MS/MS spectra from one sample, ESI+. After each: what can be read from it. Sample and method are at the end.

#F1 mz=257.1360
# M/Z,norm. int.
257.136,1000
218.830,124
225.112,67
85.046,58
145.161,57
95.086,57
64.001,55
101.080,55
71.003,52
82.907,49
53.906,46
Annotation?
No confident match or formula. Elutes at 25.7 min.

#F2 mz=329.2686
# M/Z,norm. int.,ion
315.253,1000,C18H35O4+
219.211,318,C16H27+
237.221,288,C16H29O+
135.117,161,C10H15+
95.086,160,C7H11+
265.216,126,C17H29O2+
121.101,124,C9H13+
81.070,120,C6H9+
149.133,115,C11H17+
123.117,108,C9H15+
109.101,105,C8H13+
97.101,100,C7H13+
269.247,93,C17H33O2+
83.086,85,C6H11+
163.148,80,C12H19+
137.133,71,C10H17+
247.206,59,C17H27O+
229.195,59,C17H25+
139.112,50,C9H15O+
69.070,48,C5H9+
125.096,47,C8H13O+
153.127,47,C10H17O+
Best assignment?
Likely formula C19H36O4 ([M+H]+, ion C19H37O4+). Estimated probability 0.99. Elutes at 25.8 min.

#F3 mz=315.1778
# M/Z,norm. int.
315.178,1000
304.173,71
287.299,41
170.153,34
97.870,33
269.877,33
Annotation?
No annotation. Elutes at 26.6 min.

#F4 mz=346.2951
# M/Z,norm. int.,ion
315.253,1000,C18H35O4+
219.211,160,C16H27+
237.221,132,C16H29O+
269.248,115,C17H33O2+
265.216,74,C17H29O2+
95.086,71,C7H11+
97.101,59,C7H13+
139.862,51,
103.006,49,
117.950,47,
58.062,44,
Best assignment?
Likely formula C19H36O4 ([M+NH4]+, ion C19H40NO4+). Class: Fatty Acyls. Estimated probability 0.95. Elutes at 25.8 min.

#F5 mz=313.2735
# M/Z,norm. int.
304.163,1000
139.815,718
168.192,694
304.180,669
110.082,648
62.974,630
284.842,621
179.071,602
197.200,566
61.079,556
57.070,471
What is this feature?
Unassigned. Elutes at 25.8 min.

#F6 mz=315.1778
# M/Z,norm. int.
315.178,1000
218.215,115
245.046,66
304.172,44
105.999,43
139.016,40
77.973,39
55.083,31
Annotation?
No confident match or formula. Elutes at 26.3 min.

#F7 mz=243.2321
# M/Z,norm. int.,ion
243.232,1000,precursor
103.075,121,C5H11O2+
57.070,104,C4H9+
117.091,100,C6H13O2+
218.779,67,
83.085,63,C6H11+
218.789,51,
85.101,39,C6H13+
71.086,36,C5H11+
149.159,32,
179.814,29,
73.065,28,C4H9O+
95.085,27,C7H11+
64.000,25,
What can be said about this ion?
Likely formula C15H30O2 ([M+H]+, ion C15H31O2+). Class: Fatty Acyls. Estimated probability 0.99. Elutes at 27.1 min.
Candidates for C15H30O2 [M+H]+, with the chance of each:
  0.13 Methyl tetradecanoate, CCCCCCCCCCCCCC(=O)OC
  0.87 not listed

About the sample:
Listed for the study as a whole: Synechococcus, environmental samples
Acquired on: Q Exactive HF
Study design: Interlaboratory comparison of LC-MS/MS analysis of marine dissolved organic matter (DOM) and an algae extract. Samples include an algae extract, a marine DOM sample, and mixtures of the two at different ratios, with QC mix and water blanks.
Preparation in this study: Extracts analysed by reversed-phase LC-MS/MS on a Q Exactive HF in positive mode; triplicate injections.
Method: positive mode LC-MS/MS, Q Exactive HF
Data set: DOM Interlab-LCMS 2021 - Lab24
MassIVE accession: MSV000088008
